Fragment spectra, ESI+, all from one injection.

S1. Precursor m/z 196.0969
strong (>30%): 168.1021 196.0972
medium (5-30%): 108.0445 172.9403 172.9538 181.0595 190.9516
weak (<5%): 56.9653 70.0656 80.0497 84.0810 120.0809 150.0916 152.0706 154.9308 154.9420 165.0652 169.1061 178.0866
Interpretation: C10H14NO3+; most likely C10H13NO3 as [M+H]+. No structure assigned. RT 0.4 min.
Annotated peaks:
196.0972 precursor
168.1021 C9H14NO2+ loss of CO
150.0916 C9H12NO+ loss of CH2O2
108.0445 C6H6NO+ loss of C4H8O2
84.0810 C5H10N+
Candidates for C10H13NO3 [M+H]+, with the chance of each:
16% 5-(1-hydroxybutyl)pyridine-2-carboxylic acid, CCCC(O)c1ccc(C(=O)O)nc1
7% 5-(2-hydroxybutyl)pyridine-2-carboxylic acid, CCC(O)Cc1ccc(C(=O)O)nc1
77% not listed

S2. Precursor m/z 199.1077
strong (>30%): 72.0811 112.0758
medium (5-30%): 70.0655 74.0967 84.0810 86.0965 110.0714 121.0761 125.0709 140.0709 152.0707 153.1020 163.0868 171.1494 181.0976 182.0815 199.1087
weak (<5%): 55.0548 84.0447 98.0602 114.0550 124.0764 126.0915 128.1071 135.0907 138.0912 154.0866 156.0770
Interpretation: Ion formula C9H15N2O3+; adduct and structure open. RT 0.4 min.
Annotated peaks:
199.1087 precursor
182.0815 C9H12NO3+ loss of NH3
181.0976 C9H13N2O2+ loss of H2O
163.0868 C9H11N2O+ loss of 2 H2O
154.0866 C8H12NO2+ loss of CH3NO
153.1020 C8H13N2O+ loss of CH2O2
152.0707 C8H10NO2+ loss of CH5NO
140.0709 C7H10NO2+ loss of C2H5NO
128.1071 C7H14NO+ loss of C2HNO2
126.0915 C7H12NO+ loss of C2H3NO2
125.0709 C6H9N2O+ loss of C3H6O2
124.0764 C7H10NO+ loss of C2H5NO2
121.0761 C7H9N2+ loss of C2H6O3
112.0758 C6H10NO+ loss of C3H5NO2
98.0602 C5H8NO+
86.0965 C5H12N+
84.0810 C5H10N+
74.0967 C4H12N+
72.0811 C4H10N+
70.0655 C4H8N+
55.0548 C4H7+

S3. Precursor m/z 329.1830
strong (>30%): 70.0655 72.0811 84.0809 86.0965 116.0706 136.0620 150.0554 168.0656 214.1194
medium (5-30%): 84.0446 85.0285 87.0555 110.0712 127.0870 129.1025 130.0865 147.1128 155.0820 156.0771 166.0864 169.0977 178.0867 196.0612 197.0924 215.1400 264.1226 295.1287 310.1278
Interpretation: C14H25N4O5+; most likely C14H24N4O5 as [M+H]+. No structure assigned. RT 0.4 min.
Annotated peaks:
215.1400 C10H19N2O3+
214.1194 C9H16N3O3+
197.0924 C9H13N2O3+
196.0612 C9H10NO4+
178.0867 C10H12NO2+
169.0977 C8H13N2O2+
168.0656 C8H10NO3+
166.0864 C9H12NO2+
156.0771 C6H10N3O2+
155.0820 C7H11N2O2+
150.0554 C8H8NO2+
147.1128 C6H15N2O2+
130.0865 C6H12NO2+
129.1025 C6H13N2O+
127.0870 C6H11N2O+
116.0706 C5H10NO2+
110.0712 C5H8N3+
87.0555 C3H7N2O+
86.0965 C5H12N+
85.0285 C4H5O2+
84.0809 C5H10N+
84.0446 C4H6NO+
72.0811 C4H10N+
70.0655 C4H8N+
Candidates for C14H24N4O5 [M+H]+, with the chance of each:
47% Val-Asn-Pro, CC(C)C(N)C(=O)NC(CC(N)=O)C(=O)N1CCCC1C(=O)O
53% not listed

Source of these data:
Source: Mus musculus
MS platform: Q Exactive
Method: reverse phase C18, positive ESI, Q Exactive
Extract: methanol-water (1:1)
Dataset: ABX 3D Mouse Plates 1-16
MassIVE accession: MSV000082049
